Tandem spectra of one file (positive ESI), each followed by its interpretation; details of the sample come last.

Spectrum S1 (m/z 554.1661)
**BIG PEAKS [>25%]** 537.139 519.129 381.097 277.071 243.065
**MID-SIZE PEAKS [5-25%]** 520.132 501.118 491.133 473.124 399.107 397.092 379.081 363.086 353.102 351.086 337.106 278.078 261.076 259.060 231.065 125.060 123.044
Likely formula C28H24O11 ([M+NH4]+, ion C28H28NO11+). Confidence 0.94. RT 1697 s.
Peaks:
  537.139 = C28H25O11+
  519.129 = C28H23O10+
  501.118 = C28H21O9+
  473.124 = C27H21O8+
  399.107 = C21H19O8+
  397.092 = C21H17O8+
  381.097 = C21H17O7+
  379.081 = C21H15O7+
  363.086 = C21H15O6+
  353.102 = C20H17O6+
  351.086 = C20H15O6+
  277.071 = C14H13O6+
  261.076 = C14H13O5+
  259.060 = C14H11O5+
  243.065 = C14H11O4+
  231.065 = C13H11O4+
  125.060 = C7H9O2+
  123.044 = C7H7O2+

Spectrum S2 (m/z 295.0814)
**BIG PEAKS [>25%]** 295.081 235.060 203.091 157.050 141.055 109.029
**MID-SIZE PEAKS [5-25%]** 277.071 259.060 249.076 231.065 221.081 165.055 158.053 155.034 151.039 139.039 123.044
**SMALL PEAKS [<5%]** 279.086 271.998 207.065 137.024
The ion is C14H15O7+. Confidence 0.99. RT 1708 s.
Peaks:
  295.081 = C14H15O7+ (precursor)
  277.071 = C14H13O6+
  259.060 = C14H11O5+
  249.076 = C13H13O5+
  235.060 = C12H11O5+
  231.065 = C13H11O4+
  221.081 = C12H13O4+
  207.065 = C11H11O4+
  165.055 = C9H9O3+
  157.050 = C7H9O4+
  155.034 = C7H7O4+
  151.039 = C8H7O3+
  141.055 = C7H9O3+
  139.039 = C7H7O3+
  137.024 = C7H5O3+
  123.044 = C7H7O2+
  109.029 = C6H5O2+

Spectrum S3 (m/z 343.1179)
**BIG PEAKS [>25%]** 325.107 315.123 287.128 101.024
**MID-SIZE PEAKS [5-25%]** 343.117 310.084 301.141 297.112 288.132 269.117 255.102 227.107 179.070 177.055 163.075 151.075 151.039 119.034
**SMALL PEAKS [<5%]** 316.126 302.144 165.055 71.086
The ion is C19H19O6+. Confidence 1.00. RT 1715 s.
Peaks:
  343.117 = C19H19O6+ (precursor)
  325.107 = C19H17O5+
  315.123 = C18H19O5+
  297.112 = C18H17O4+
  287.128 = C17H19O4+
  269.117 = C17H17O3+
  255.102 = C16H15O3+
  227.107 = C15H15O2+
  179.070 = C10H11O3+
  177.055 = C10H9O3+
  165.055 = C9H9O3+
  163.075 = C10H11O2+
  151.075 = C9H11O2+
  151.039 = C8H7O3+
  119.034 = C4H7O4+
  101.024 = C4H5O3+
  71.086 = C5H11+

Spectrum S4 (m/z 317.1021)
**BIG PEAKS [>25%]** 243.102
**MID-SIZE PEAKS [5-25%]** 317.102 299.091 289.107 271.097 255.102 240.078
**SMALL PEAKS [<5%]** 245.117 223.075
Likely formula C17H16O6 ([M+H]+, ion C17H17O6+). Confidence 0.98. RT 1723 s.
Peaks:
  317.102 = C17H17O6+ (precursor)
  299.091 = C17H15O5+
  289.107 = C16H17O5+
  271.097 = C16H15O4+
  255.102 = C16H15O3+
  245.117 = C15H17O3+
  243.102 = C15H15O3+
  240.078 = C15H12O3+•
  223.075 = C15H11O2+

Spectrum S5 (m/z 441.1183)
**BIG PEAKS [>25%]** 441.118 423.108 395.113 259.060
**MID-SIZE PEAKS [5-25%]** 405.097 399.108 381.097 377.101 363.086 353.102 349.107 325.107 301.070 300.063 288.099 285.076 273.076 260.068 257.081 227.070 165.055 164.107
Likely formula C23H20O9 ([M+H]+, ion C23H21O9+). Confidence 0.93. RT 1734 s.
Peaks:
  441.118 = C23H21O9+ (precursor)
  423.108 = C23H19O8+
  405.097 = C23H17O7+
  399.108 = C21H19O8+
  395.113 = C22H19O7+
  381.097 = C21H17O7+
  363.086 = C21H15O6+
  353.102 = C20H17O6+
  349.107 = C21H17O5+
  325.107 = C19H17O5+
  301.070 = C16H13O6+
  285.076 = C16H13O5+
  273.076 = C15H13O5+
  259.060 = C14H11O5+
  257.081 = C15H13O4+
  165.055 = C9H9O3+

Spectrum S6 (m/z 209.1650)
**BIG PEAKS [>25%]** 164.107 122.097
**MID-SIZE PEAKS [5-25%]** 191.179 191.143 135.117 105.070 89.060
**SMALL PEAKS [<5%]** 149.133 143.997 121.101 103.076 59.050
The ion is C12H21N2O+. Confidence 0.99. RT 1734 s.
Peaks:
  164.107 = C10H14NO+
  149.133 = C11H17+
  135.117 = C10H15+
  122.097 = C8H12N+
  121.101 = C9H13+
  105.070 = C8H9+
  59.050 = C3H7O+

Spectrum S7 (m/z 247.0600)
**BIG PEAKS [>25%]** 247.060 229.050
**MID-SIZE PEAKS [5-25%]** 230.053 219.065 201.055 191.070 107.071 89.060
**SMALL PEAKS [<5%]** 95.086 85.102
Likely formula C13H10O5 ([M+H]+, ion C13H11O5+). Confidence 0.96. RT 1740 s.
Peaks:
  247.060 = C13H11O5+ (precursor)
  229.050 = C13H9O4+
  219.065 = C12H11O4+
  201.055 = C12H9O3+
  191.070 = C11H11O3+

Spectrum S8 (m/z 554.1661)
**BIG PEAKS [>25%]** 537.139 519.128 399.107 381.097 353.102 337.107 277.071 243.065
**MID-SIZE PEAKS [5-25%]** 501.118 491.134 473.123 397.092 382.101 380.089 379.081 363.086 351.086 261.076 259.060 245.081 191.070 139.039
Likely formula C28H24O11 ([M+NH4]+, ion C28H28NO11+). Confidence 0.97. RT 1747 s.
Peaks:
  537.139 = C28H25O11+
  519.128 = C28H23O10+
  501.118 = C28H21O9+
  491.134 = C27H23O9+
  473.123 = C27H21O8+
  399.107 = C21H19O8+
  397.092 = C21H17O8+
  381.097 = C21H17O7+
  379.081 = C21H15O7+
  363.086 = C21H15O6+
  353.102 = C20H17O6+
  351.086 = C20H15O6+
  337.107 = C20H17O5+
  277.071 = C14H13O6+
  261.076 = C14H13O5+
  259.060 = C14H11O5+
  245.081 = C14H13O4+
  243.065 = C14H11O4+
  191.070 = C11H11O3+
  139.039 = C7H7O3+

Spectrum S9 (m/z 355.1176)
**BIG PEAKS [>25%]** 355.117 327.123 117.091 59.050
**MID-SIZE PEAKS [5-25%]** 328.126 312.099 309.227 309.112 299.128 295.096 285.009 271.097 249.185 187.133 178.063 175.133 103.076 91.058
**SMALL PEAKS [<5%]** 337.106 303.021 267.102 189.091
Likely formula C20H18O6 ([M+H]+, ion C20H19O6+). Confidence 0.95. RT 1749 s.
Peaks:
  355.117 = C20H19O6+ (precursor)
  327.123 = C19H19O5+
  312.099 = C18H16O5+•
  309.112 = C19H17O4+
  299.128 = C18H19O4+
  295.096 = C18H15O4+
  271.097 = C16H15O4+
  267.102 = C17H15O3+
  189.091 = C12H13O2+
  103.076 = C5H11O2+
  59.050 = C3H7O+

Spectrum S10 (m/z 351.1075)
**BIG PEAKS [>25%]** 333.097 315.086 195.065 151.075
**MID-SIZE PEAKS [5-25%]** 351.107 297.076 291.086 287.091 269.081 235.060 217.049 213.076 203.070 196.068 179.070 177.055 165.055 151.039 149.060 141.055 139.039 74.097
The ion is C17H19O8+. Confidence 1.00. RT 1749 s.
Peaks:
  351.107 = C17H19O8+ (precursor)
  333.097 = C17H17O7+
  315.086 = C17H15O6+
  297.076 = C17H13O5+
  291.086 = C15H15O6+
  287.091 = C16H15O5+
  269.081 = C16H13O4+
  235.060 = C12H11O5+
  217.049 = C12H9O4+
  213.076 = C10H13O5+
  203.070 = C12H11O3+
  195.065 = C10H11O4+
  179.070 = C10H11O3+
  177.055 = C10H9O3+
  165.055 = C9H9O3+
  151.075 = C9H11O2+
  151.039 = C8H7O3+
  149.060 = C9H9O2+
  141.055 = C7H9O3+
  139.039 = C7H7O3+

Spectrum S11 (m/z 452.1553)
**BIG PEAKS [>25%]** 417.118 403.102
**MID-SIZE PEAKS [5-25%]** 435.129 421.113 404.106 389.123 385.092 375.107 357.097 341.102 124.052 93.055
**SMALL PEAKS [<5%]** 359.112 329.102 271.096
Likely formula C21H22O10 ([M+NH4]+, ion C21H26NO10+). Confidence 1.00. RT 1751 s.
Peaks:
  435.129 = C21H23O10+
  421.113 = C20H21O10+
  417.118 = C21H21O9+
  403.102 = C20H19O9+
  389.123 = C20H21O8+
  385.092 = C20H17O8+
  375.107 = C19H19O8+
  359.112 = C19H19O7+
  357.097 = C19H17O7+
  341.102 = C19H17O6+
  329.102 = C18H17O6+
  271.096 = C16H15O4+
  93.055 = C3H9O3+

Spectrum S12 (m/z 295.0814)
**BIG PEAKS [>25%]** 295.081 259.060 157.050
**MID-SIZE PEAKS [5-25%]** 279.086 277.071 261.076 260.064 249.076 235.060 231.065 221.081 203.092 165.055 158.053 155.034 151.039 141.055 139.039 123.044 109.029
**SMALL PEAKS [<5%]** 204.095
The ion is C14H15O7+. Confidence 0.99. RT 1758 s.
Peaks:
  295.081 = C14H15O7+ (precursor)
  277.071 = C14H13O6+
  259.060 = C14H11O5+
  249.076 = C13H13O5+
  235.060 = C12H11O5+
  231.065 = C13H11O4+
  221.081 = C12H13O4+
  165.055 = C9H9O3+
  157.050 = C7H9O4+
  155.034 = C7H7O4+
  151.039 = C8H7O3+
  141.055 = C7H9O3+
  139.039 = C7H7O3+
  123.044 = C7H7O2+
  109.029 = C6H5O2+

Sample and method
Species: Aspergillus nidulans
Acquired on: Q Exactive
Preparation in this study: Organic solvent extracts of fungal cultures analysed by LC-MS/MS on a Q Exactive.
Extract: organic solvent extract
Strain: FGSC A4
Genotype: rpdA knockdown
Study: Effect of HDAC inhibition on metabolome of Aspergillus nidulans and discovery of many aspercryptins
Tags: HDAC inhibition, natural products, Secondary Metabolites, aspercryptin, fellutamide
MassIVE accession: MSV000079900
